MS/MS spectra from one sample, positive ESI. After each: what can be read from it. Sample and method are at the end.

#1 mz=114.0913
79.054 / 0.06 C6H7+ (H2O + NH3 lost); 81.057 / 0.02
86.060 / 0.10 C4H8NO+ (C2H4 lost); 90.948 / 0.07
91.057 / 0.05; 96.081 / 0.08 C6H10N+ (H2O lost)
97.028 / 0.02; 97.065 / 0.65 C6H9O+ (NH3 lost)
99.068 / 0.01; 108.958 / 0.02
114.091 / 1.00 precursor
Interpretation: Composition C6H12NO+; not identified further. (p = 1.00). Retention time: 1.7 min.

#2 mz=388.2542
84.081 / 0.05; 86.060 / 0.08
86.096 / 0.16; 89.060 / 1.00 C4H9O2+
110.071 / 0.05; 120.081 / 0.09
127.087 / 0.07; 129.102 / 0.06
133.086 / 0.67 C6H13O3+; 136.076 / 0.20
177.112 / 0.21 C8H17O4+; 179.081 / 0.06
283.174 / 0.05 C12H27O7+ (C4H11NO2 lost); 371.227 / 0.29 C16H35O9+ (NH3 lost)
Interpretation: Composition C16H38NO9+; not identified further. Likely class: Organooxygen compounds. (p = 0.99). Retention time: 1.9 min.

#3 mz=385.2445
86.096 / 0.12 C5H12N+; 102.091 / 0.06 C5H12NO+
132.102 / 0.05 C6H14NO2+; 155.082 / 0.04 C7H11N2O2+
157.097 / 0.04 C7H13N2O2+; 169.134 / 1.00 C9H17N2O+
187.108 / 0.04; 189.123 / 0.07 C8H17N2O3+ (C10H16N2O2 lost)
197.128 / 0.46 C10H17N2O2+ (C8H16N2O3 lost); 215.139 / 0.04 C10H19N2O3+ (C8H14N2O2 lost)
254.150 / 0.08 C12H20N3O3+ (C6H13NO2 lost); 288.191 / 0.06 C13H26N3O4+ (C5H7NO lost)
298.176 / 0.05 C14H24N3O4+ (C4H9NO lost); 385.243 / 0.20 precursor
Interpretation: Ion C18H33N4O5+, likely [M+H]+ of C18H32N4O5; structure open. Likely class: Polypeptides. (p = 0.96). Retention time: 1.9 min.
Structure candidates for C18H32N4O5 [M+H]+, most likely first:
- CCC(C)C(NC(=O)CNC(=O)C(NC(=O)C1CCCN1)C(C)C)C(=O)O (in silico), p=6%
- CC(C)CC(NC(=O)CNC(=O)C(NC(=O)C1CCCN1)C(C)C)C(=O)O (in silico), p=4%
- none of these, p=90%

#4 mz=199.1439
83.049 / 0.07 C5H7O+ (C5H12N2O lost); 84.045 / 1.00 C4H6NO+ (C6H13NO lost)
85.040 / 0.09 C3H5N2O+ (C7H14O lost); 86.097 / 0.09 C5H12N+ (C5H7NO2 lost)
88.112 / 0.79 C5H14N+ (C5H5NO2 lost); 97.040 / 0.03
100.076 / 0.03; 105.070 / 0.05 C8H9+ (C2H10N2O2 lost)
121.076 / 0.05 C7H9N2+ (C3H10O2 lost); 153.102 / 0.33 C8H13N2O+ (C2H6O lost)
154.123 / 0.06 C9H16NO+ (CH3NO lost); 171.149 / 0.03
182.118 / 0.04 C10H16NO2+ (NH3 lost); 199.144 / 0.49 precursor
Interpretation: Composition C10H19N2O2+; not identified further. (p = 1.00). Retention time: 2.1 min.

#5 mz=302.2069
86.060 / 0.05 C4H8NO+; 86.097 / 0.90 C5H12N+
102.091 / 0.01; 120.081 / 0.02
132.102 / 0.16 C6H14NO2+ (C8H14N2O2 lost); 143.118 / 1.00 C7H15N2O+ (C7H13NO3 lost)
146.118 / 0.02; 157.134 / 0.02
171.113 / 0.28 C8H15N2O2+ (C6H13NO2 lost); 185.165 / 0.02
189.123 / 0.04 C8H17N2O3+ (C6H11NO lost); 199.181 / 0.03
203.138 / 0.02; 227.176 / 0.01
Interpretation: Ion C14H28N3O4+, likely [M+H]+ of C14H27N3O4; structure open. (p = 0.98). Retention time: 2.1 min.
Structure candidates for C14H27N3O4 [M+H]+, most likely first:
- Ala-Val-Leu, CC(C)CC(NC(=O)C(NC(=O)C(C)N)C(C)C)C(=O)O, p=9%
- Ala-Val-Ile, CCC(C)C(NC(=O)C(NC(=O)C(C)N)C(C)C)C(=O)O, p=6%
- none of these, p=85%

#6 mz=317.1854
86.097 / 0.12 C5H12N+; 110.071 / 0.03
120.081 / 0.02 C8H10N+ (C10H15NO3 lost); 143.118 / 0.06 C7H15N2O+ (C11H10O2 lost)
156.077 / 0.05; 189.055 / 0.03 C11H9O3+ (C7H16N2 lost)
203.106 / 0.05 C13H15O2+ (C5H10N2O lost); 206.081 / 0.03 C11H12NO3+ (C7H13N lost)
231.101 / 0.07 C14H15O3+ (C4H10N2 lost); 235.119 / 0.02
248.128 / 0.29 C14H18NO3+ (C4H7N lost); 253.130 / 0.02
300.159 / 0.05 C18H22NO3+ (NH3 lost); 317.186 / 1.00 precursor
Interpretation: Best formula C18H24N2O3 as [M+H]+; not identified further. Retention time: 2.2 min.

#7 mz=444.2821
86.060 / 0.27 C4H8NO+; 86.096 / 0.71 C5H12N+
115.086 / 0.11 C5H11N2O+; 120.081 / 0.26 C8H10N+
129.102 / 0.95 C6H13N2O+; 132.066 / 0.18 C5H10NO3+
132.102 / 0.27 C6H14NO2+; 143.118 / 0.25 C7H15N2O+
157.097 / 1.00 C7H13N2O2+; 189.123 / 0.42 C8H17N2O3+
211.144 / 0.31 C11H19N2O2+; 256.166 / 0.31 C12H22N3O3+ (C8H16N2O3 lost)
288.191 / 0.53 C13H26N3O4+ (C7H12N2O2 lost); 313.186 / 0.13 C14H25N4O4+ (C6H13NO2 lost)
Interpretation: Ion C20H38N5O6+, likely [M+H]+ of C20H37N5O6; structure open. Likely class: Polypeptides. (p = 0.98). Retention time: 2.2 min.

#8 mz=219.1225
105.070 / 0.01; 113.060 / 1.00 C6H9O2+ (C4H10O3 lost)
120.081 / 0.06; 121.065 / 0.02
124.076 / 0.01; 131.049 / 0.10 C9H7O+ (CH12O4 lost)
160.075 / 0.02; 174.091 / 0.02
177.102 / 0.03; 188.070 / 0.02
191.118 / 0.03; 201.102 / 0.04
202.085 / 0.01; 202.121 / 0.01
Interpretation: Ion C10H19O5+, likely [M+H]+ of C10H18O5; structure open. (p = 0.95). Retention time: 2.3 min.
Structure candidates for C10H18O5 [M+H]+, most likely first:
- CC(=O)CCCC(=O)OCCOCCO (in silico), p=7%
- 2-[2-(2-hydroxyethoxy)ethoxy]ethyl 2-methylprop-2-enoate, C=C(C)C(=O)OCCOCCOCCO, p=7%
- O=C(OCCOCCOCCO)C1CC1 (in silico), p=7%
- none of these, p=79%

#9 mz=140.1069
81.070 / 0.02 C6H9+ (C2H5NO lost); 83.086 / 0.01 C6H11+ (C2H3NO lost)
84.045 / 0.06 C4H6NO+ (C4H8 lost); 84.081 / 0.02 C5H10N+ (C3H4O lost)
95.086 / 0.10 C7H11+ (CH3NO lost); 97.101 / 0.02 C7H13+ (HNCO lost)
98.060 / 0.20 C5H8NO+ (C3H6 lost); 98.096 / 0.03 C6H12N+ (C2H2O lost)
112.076 / 0.05 C6H10NO+ (C2H4 lost); 112.112 / 0.01 C7H14N+ (CO lost)
116.966 / 0.01; 122.096 / 0.04 C8H12N+ (H2O lost)
123.080 / 0.06 C8H11O+ (NH3 lost); 140.107 / 1.00 precursor
Interpretation: Composition C8H14NO+; not identified further. (p = 1.00). Retention time: 2.4 min.

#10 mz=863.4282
120.081 / 1.00 C8H10N+; 169.134 / 0.63 C9H17N2O+
197.128 / 0.77 C10H17N2O2+; 199.108 / 0.38 C9H15N2O3+
217.134 / 0.95 C13H17N2O+; 226.119 / 0.33 C10H16N3O3+
227.102 / 0.56 C10H15N2O4+; 245.128 / 0.83 C14H17N2O2+
258.108 / 0.29 C10H16N3O5+; 344.197 / 0.33 C19H26N3O3+
373.172 / 0.97; 392.197 / 0.35
491.266 / 0.27; 863.430 / 0.51 precursor
Interpretation: Ion C43H59N8O11+, likely [M+H]+ of C43H58N8O11; structure open. (p = 0.97). Retention time: 2.6 min.

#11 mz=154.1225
81.070 / 0.02 C6H9+ (C3H7NO lost); 83.049 / 0.03 C5H7O+ (C4H9N lost)
84.044 / 0.02 C4H6NO+ (C5H10 lost); 84.081 / 0.03 C5H10N+ (C4H6O lost)
86.097 / 0.02 C5H12N+ (C4H4O lost); 95.086 / 0.04 C7H11+ (C2H5NO lost)
98.060 / 0.18 C5H8NO+ (C4H8 lost); 98.096 / 0.01 C6H12N+ (C3H4O lost)
109.101 / 0.02 C8H13+ (CH3NO lost); 112.076 / 0.15 C6H10NO+ (C3H6 lost)
112.112 / 0.01 C7H14N+ (C2H2O lost); 126.091 / 0.02 C7H12NO+ (C2H4 lost)
136.076 / 0.01; 154.123 / 1.00 precursor
Interpretation: Composition C9H16NO+; not identified further. (p = 1.00). Retention time: 2.6 min.

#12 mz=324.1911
86.096 / 0.03; 154.123 / 0.21 C9H16NO+ (C7H10N2O3 lost)
165.102 / 0.58 C9H13N2O+ (C7H13NO3 lost); 172.133 / 0.07 C9H18NO2+ (C7H8N2O2 lost)
182.117 / 0.08 C10H16NO2+ (C6H10N2O2 lost); 183.113 / 0.03
193.097 / 0.04 C10H13N2O2+ (C6H13NO2 lost); 210.125 / 0.04
238.097 / 0.03; 251.176 / 0.02
279.170 / 1.00 C15H23N2O3+ (CH3NO lost); 307.165 / 0.11 C16H23N2O4+ (NH3 lost)
Interpretation: Best ion formula, uncertain: C16H26N3O4+. (p = 0.85). Retention time: 2.7 min.

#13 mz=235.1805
86.097 / 0.08 C5H12N+ (C9H11NO lost); 88.112 / 0.26 C5H14N+ (C9H9NO lost)
120.081 / 1.00 C8H10N+ (C6H13NO lost); 136.076 / 0.07 C8H10NO+ (C6H13N lost)
176.107 / 0.07 C11H14NO+ (C3H9N lost); 189.102 / 0.15
190.122 / 0.08 C12H16NO+ (C2H7N lost); 193.134 / 0.06 C11H17N2O+ (C3H6 lost)
207.149 / 0.13 C12H19N2O+ (C2H4 lost); 217.098 / 0.09
217.134 / 0.16; 218.118 / 0.07
218.154 / 0.05 C14H20NO+ (NH3 lost); 235.181 / 0.46 precursor
Interpretation: Ion C14H23N2O+, likely [M+H]+ of C14H22N2O; structure open. Likely class: Carboxylic acids and derivatives. (p = 0.94). Retention time: 2.7 min.

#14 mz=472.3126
84.081 / 0.02; 86.060 / 0.04
86.097 / 1.00 C5H12N+; 115.087 / 0.03
120.081 / 0.13 C8H10N+; 132.102 / 0.07 C6H14NO2+
143.118 / 0.34 C7H15N2O+; 159.092 / 0.03
171.113 / 0.30 C8H15N2O2+; 173.092 / 0.07 C7H13N2O3+
189.123 / 0.07 C8H17N2O3+; 239.175 / 0.03
284.196 / 0.13 C14H26N3O3+ (C8H16N2O3 lost); 302.207 / 0.14 C14H28N3O4+ (C8H14N2O2 lost)
Interpretation: Ion C22H42N5O6+, likely [M+H]+ of C22H41N5O6; structure open. (p = 0.97). Retention time: 2.8 min.
Structure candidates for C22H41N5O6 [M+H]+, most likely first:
- CC(C)CC(NC(=O)CNC(=O)C(CC(C)C)NC(=O)C(CC(C)C)NC(=O)CN)C(=O)O (in silico), p=11%
- none of these, p=89%

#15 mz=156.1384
83.049 / 0.22 C5H7O+ (C4H11N lost); 83.086 / 0.01
86.060 / 0.10 C4H8NO+ (C5H10 lost); 86.097 / 0.04 C5H12N+ (C4H6O lost)
97.065 / 0.01; 97.101 / 0.02 C7H13+ (C2H5NO lost)
100.076 / 0.16 C5H10NO+ (C4H8 lost); 100.112 / 0.01
111.081 / 0.01; 114.055 / 0.01
114.091 / 0.01; 114.128 / 0.01
156.138 / 1.00 precursor
Interpretation: Ion C9H18NO+, likely [M+H]+ of C9H17NO; structure open. (p = 0.98). Retention time: 2.9 min.
Structure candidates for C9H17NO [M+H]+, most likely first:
- 3-methyl-N-(2-methylpropyl)but-2-enamide, CC(C)=CC(=O)NCC(C)C, p=34%
- N-pentylbut-2-enamide, CC=CC(=O)NCCCCC, p=13%
- none of these, p=53%

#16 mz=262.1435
96.044 / 0.10 C5H6NO+ (C10H14O2 lost); 112.039 / 0.03 C5H6NO2+ (C10H14O lost)
161.060 / 0.07 C10H9O2+ (C5H11NO lost); 163.075 / 0.06 C10H11O2+ (C5H9NO lost)
175.075 / 0.02 C11H11O2+ (C4H9NO lost); 189.054 / 0.11 C11H9O3+ (C4H11N lost)
203.106 / 0.25 C13H15O2+ (C2H5NO lost); 217.133 / 0.02
220.097 / 0.06 C12H14NO3+ (C3H6 lost); 231.101 / 0.13 C14H15O3+ (CH5N lost)
234.148 / 0.08 C14H20NO2+ (CO lost); 244.132 / 0.03 C15H18NO2+ (H2O lost)
245.080 / 0.02; 262.143 / 1.00 precursor
Interpretation: Composition C15H20NO3+; not identified further. (p = 0.99). Retention time: 2.9 min.

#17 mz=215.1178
85.076 / 0.05 C4H9N2+ (C9H6O lost); 91.054 / 0.03 C7H7+ (C6H8N2O lost)
103.054 / 0.03 C8H7+ (C5H8N2O lost); 105.070 / 0.02 C8H9+ (C5H6N2O lost)
109.076 / 0.02 C6H9N2+ (C7H6O lost); 124.063 / 0.02 C6H8N2O+•
131.049 / 0.14 C9H7O+ (C4H8N2 lost); 137.071 / 0.09 C7H9N2O+ (C6H6 lost)
148.075 / 0.01 C9H10NO+ (C4H5N lost); 170.096 / 0.02 C12H12N+ (CH3NO lost)
187.123 / 0.02 C12H15N2+ (CO lost); 197.107 / 0.03 C13H13N2+ (H2O lost)
198.091 / 0.08 C13H12NO+ (NH3 lost); 215.118 / 1.00 precursor
Interpretation: Ion C13H15N2O+, likely [M+H]+ of C13H14N2O; structure open. (p = 0.85). Retention time: 2.9 min.

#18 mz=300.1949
86.097 / 0.02; 105.070 / 0.01
121.065 / 0.38 C8H9O+ (C11H17NO lost); 123.080 / 0.02
135.080 / 0.02; 138.091 / 0.27 C8H12NO+ (C11H14O lost)
163.112 / 1.00 C11H15O+ (C8H11NO lost); 259.130 / 0.01
300.199 / 0.06
Interpretation: Ion C19H26NO2+, likely [M+H]+ of C19H25NO2; structure open. (p = 0.89). Retention time: 3.0 min.

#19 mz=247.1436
84.081 / 0.36 C5H10N+ (C9H9NO2 lost); 91.054 / 0.01
120.081 / 0.01; 124.087 / 0.10
127.087 / 0.13 C6H11N2O+ (C8H8O lost); 128.071 / 0.02 C6H10NO2+ (C8H9N lost)
139.877 / 0.01; 160.084 / 0.01
202.085 / 0.01; 202.122 / 0.01
219.149 / 0.01; 229.097 / 0.01
229.134 / 0.15 C14H17N2O+ (H2O lost); 247.144 / 1.00 precursor
Interpretation: Composition C14H19N2O2+; not identified further. (p = 0.99). Retention time: 3.1 min.

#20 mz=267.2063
81.070 / 0.05 C6H9+ (C9H18N2O2 lost); 86.096 / 0.03
107.086 / 0.02; 116.107 / 0.02
123.117 / 0.06 C9H15+ (C6H12N2O2 lost); 151.111 / 0.02
198.091 / 0.02; 202.107 / 0.02
208.169 / 0.02; 211.217 / 0.06 C13H27N2+ (C2O2 lost)
231.138 / 0.02; 239.212 / 1.00 C14H27N2O+ (CO lost)
249.185 / 0.02; 267.208 / 0.15 precursor
Interpretation: Composition C15H27N2O2+; not identified further. (p = 0.99). Retention time: 3.1 min.

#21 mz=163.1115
79.055 / 0.02 C6H7+ (C5H8O lost); 91.054 / 0.02 C7H7+ (C4H8O lost)
105.070 / 0.13 C8H9+ (C3H6O lost); 107.086 / 0.05 C8H11+ (C3H4O lost)
117.070 / 0.02 C9H9+ (C2H6O lost); 119.086 / 0.08 C9H11+ (C2H4O lost)
121.065 / 0.07 C8H9O+ (C3H6 lost); 123.080 / 0.20 C8H11O+ (C3H4 lost)
135.080 / 0.14 C9H11O+ (C2H4 lost); 135.117 / 0.11 C10H15+ (CO lost)
139.982 / 0.03; 147.080 / 0.04 C10H11O+ (CH4 lost)
161.096 / 0.02; 163.112 / 1.00 precursor
Interpretation: Composition C11H15O+; not identified further. (p = 1.00). Retention time: 3.1 min.

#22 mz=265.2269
86.096 / 0.53 C5H12N+ (C11H17NO lost); 103.123 / 0.65 C5H15N2+ (C11H14O lost)
123.081 / 0.02; 135.081 / 0.01
163.112 / 1.00 C11H15O+ (C5H14N2 lost); 265.227 / 0.16 precursor
Interpretation: Composition C16H29N2O+; not identified further. (p = 0.97). Retention time: 3.1 min.

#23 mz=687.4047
86.097 / 0.04 C5H12N+; 120.081 / 0.02 C8H10N+
219.111 / 0.01; 237.121 / 0.02 C10H18N2NaO3+
246.122 / 0.04 C11H17N3NaO2+; 251.137 / 0.01
332.195 / 0.02; 350.206 / 0.03
360.191 / 0.02; 378.200 / 0.03
475.253 / 0.23; 528.315 / 0.08
574.321 / 0.31; 687.406 / 1.00 precursor
Interpretation: Ion C33H56N6NaO8+, likely [M+Na]+ of C33H56N6O8; structure open. Likely class: Polypeptides. (p = 0.97). Retention time: 3.3 min.

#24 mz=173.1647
100.076 / 0.05 C5H10NO+ (C4H11N lost); 117.102 / 0.19 C5H13N2O+ (C4H8 lost)
130.159 / 1.00 C8H20N+ (HNCO lost); 150.014 / 0.01
156.138 / 0.14 C9H18NO+ (NH3 lost); 173.165 / 0.92 precursor
Interpretation: Ion C9H21N2O+, likely [M+H]+ of C9H20N2O; structure open. Likely class: Organic carbonic acids and derivatives. (p = 0.99). Retention time: 3.3 min.
Structure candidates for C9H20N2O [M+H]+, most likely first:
- 1,1-dibutylurea, CCCCN(CCCC)C(N)=O, p=46%
- none of these, p=54%

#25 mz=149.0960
91.054 / 0.04 C7H7+ (C3H6O lost); 93.070 / 0.01
105.034 / 0.03; 107.049 / 0.01
107.086 / 0.03; 109.065 / 0.01
121.028 / 0.02; 121.065 / 1.00 C8H9O+ (C2H4 lost)
121.101 / 0.02; 131.085 / 0.01
149.096 / 0.50 precursor
Interpretation: Composition C10H13O+; not identified further. (p = 1.00). Retention time: 3.4 min.

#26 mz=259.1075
86.060 / 0.02 C4H8NO+ (C10H7NO2 lost); 114.055 / 0.03 C5H8NO2+ (C9H7NO lost)
118.065 / 0.01 C8H8N+ (C6H7NO3 lost); 120.080 / 0.01 C8H10N+ (C6H5NO3 lost)
130.065 / 0.02 C9H8N+ (C5H7NO3 lost); 158.096 / 0.01 C11H12N+ (C3H3NO3 lost)
196.141 / 0.01; 201.102 / 0.04 C12H13N2O+ (C2H2O2 lost)
203.081 / 0.01 C11H11N2O2+ (C3H4O lost); 213.102 / 0.11 C13H13N2O+ (CH2O2 lost)
259.107 / 1.00 precursor
Interpretation: Composition C14H15N2O3+; not identified further. (p = 0.99). Retention time: 3.4 min.

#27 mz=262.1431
84.081 / 0.34 C5H10N+ (C10H10O3 lost); 90.977 / 0.32
96.044 / 0.93 C5H6NO+ (C10H14O2 lost); 98.060 / 0.11 C5H8NO+ (C10H12O2 lost)
105.070 / 0.44 C8H9+ (C7H11NO3 lost); 130.086 / 0.14 C6H12NO2+ (C9H8O lost)
166.099 / 0.13 C10H14O2+•; 203.118 / 0.45
216.139 / 0.07 C14H18NO+ (CH2O2 lost); 217.123 / 1.00 C14H17O2+ (CH3NO lost)
220.097 / 0.10 C12H14NO3+ (C3H6 lost); 231.113 / 0.12
244.133 / 0.12 C15H18NO2+ (H2O lost); 262.143 / 0.67 precursor
Interpretation: Ion C15H20NO3+, likely [M+H]+ of C15H19NO3; structure open. (p = 0.95). Retention time: 3.4 min.
Structure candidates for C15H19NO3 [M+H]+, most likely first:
- 1-(3-phenylpropanoylamino)cyclopentane-1-carboxylic acid, O=C(CCc1ccccc1)NC1(C(=O)O)CCCC1, p=44%
- 2-(3-phenylpropanoylamino)hex-5-enoic acid, C=CCCC(NC(=O)CCc1ccccc1)C(=O)O, p=6%
- none of these, p=50%

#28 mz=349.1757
81.070 / 0.01; 86.097 / 1.00 C5H12N+
109.101 / 0.02; 110.105 / 0.01
120.081 / 0.44 C8H10N+; 132.102 / 0.48 C6H14NO2+
155.107 / 0.02; 162.091 / 0.03
173.117 / 0.04 C9H17O3+ (C9H8N2O2 lost); 174.121 / 0.04
190.086 / 0.24 C11H12NO2+ (C7H13NO3 lost); 196.141 / 0.02
278.219 / 0.03; 296.231 / 0.02
Interpretation: Ion C18H25N2O5+, likely [M+H]+ of C18H24N2O5; structure open. (p = 0.97). Retention time: 3.5 min.

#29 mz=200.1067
91.054 / 0.48 C7H7+ (C6H7NO lost); 96.044 / 0.04
105.070 / 1.00 C8H9+ (C5H5NO lost); 109.065 / 0.10 C7H9O+ (C6H5N lost)
119.061 / 0.03; 122.060 / 0.05 C7H8NO+ (C6H6 lost)
128.951 / 0.05; 133.065 / 0.08 C9H9O+ (C4H5N lost)
140.070 / 0.03; 146.961 / 0.05
155.016 / 0.14; 158.097 / 0.03
182.097 / 0.03; 200.107 / 0.68 precursor
Interpretation: Composition C13H14NO+; not identified further. (p = 1.00). Retention time: 3.5 min.

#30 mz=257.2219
99.080 / 0.02; 141.139 / 0.31 C8H17N2+ (C6H12O2 lost)
142.123 / 1.00 C8H16NO+ (C6H13NO lost); 159.149 / 0.37 C8H19N2O+ (C6H10O lost)
239.213 / 0.01; 257.223 / 0.09 precursor
Interpretation: Composition C14H29N2O2+; not identified further. Likely class: Fatty Acyls. (p = 0.98). Retention time: 3.5 min.

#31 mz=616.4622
89.060 / 0.01; 97.065 / 0.03
99.081 / 0.06 C6H11O+; 101.096 / 0.05 C6H13O+
115.075 / 0.21 C6H11O2+; 117.091 / 1.00 C6H13O2+
157.123 / 0.04; 159.138 / 0.01
175.133 / 0.47 C9H19O3+; 233.175 / 0.17 C12H25O4+
291.215 / 0.05 C15H31O5+; 309.225 / 0.01
447.347 / 0.05; 599.438 / 0.03
Interpretation: PPG (10), CC(O)COC(C)COC(C)COC(C)COC(C)COC(C)COC(C)COC(C)COC(C)COC(C)CO or a close isomer (C30H62O11, [M+NH4]+). Likely class: Organooxygen compounds. (p = 0.95). Retention time: 4.3 min.
Structure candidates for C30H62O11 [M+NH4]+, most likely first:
- PPG (10), CC(O)COC(C)COC(C)COC(C)COC(C)COC(C)COC(C)COC(C)COC(C)COC(C)CO, p=48%
- CC(O)COC(C)COC(C)COC(C)COC(C)COCC(C)OCC(C)OCC(C)OCC(C)OCC(C)O, p=10%
- none of these, p=42%

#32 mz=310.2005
80.948 / 0.01; 81.071 / 0.01
135.080 / 0.02; 149.060 / 0.02
163.075 / 1.00 C10H11O2+ (C7H17NO2 lost); 178.803 / 0.01
191.106 / 0.15 C12H15O2+ (C5H13NO2 lost); 205.122 / 0.68 C13H17O2+ (C4H11NO2 lost)
233.153 / 0.09 C15H21O2+ (C2H7NO2 lost); 243.176 / 0.01
278.721 / 0.01; 292.228 / 0.04
293.211 / 0.01
Interpretation: Best ion formula, uncertain: C17H28NO4+. This ion alone may not settle the call. (p = 0.65). Retention time: 4.4 min.

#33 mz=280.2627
81.070 / 0.15 C6H9+ (C12H25NO lost); 86.060 / 0.03 C4H8NO+ (C14H26 lost)
90.976 / 0.03; 91.054 / 0.03 C7H7+ (C11H27NO lost)
92.111 / 0.02; 93.070 / 0.05 C7H9+ (C11H25NO lost)
95.085 / 0.05 C7H11+ (C11H23NO lost); 107.085 / 0.04 C8H11+ (C10H23NO lost)
109.101 / 0.06 C8H13+ (C10H21NO lost); 119.086 / 0.02 C9H11+ (C9H23NO lost)
125.999 / 0.03; 250.253 / 0.10 C17H32N+ (CH2O lost)
262.254 / 0.05 C18H32N+ (H2O lost); 280.263 / 1.00 precursor
Interpretation: Composition C18H34NO+; not identified further. (p = 0.99). Retention time: 4.4 min.

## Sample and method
Organism or sample type: Homo sapiens
MS platform: Q Exactive
Study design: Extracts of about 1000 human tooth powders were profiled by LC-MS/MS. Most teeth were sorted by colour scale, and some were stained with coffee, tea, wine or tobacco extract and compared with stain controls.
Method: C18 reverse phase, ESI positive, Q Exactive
Material: tooth powder
Extract: methanol-water (1:1)
Clinical group: no disease reported
Dataset: phase2 1000 teeth
Keywords: Teeth, Stains
Accession: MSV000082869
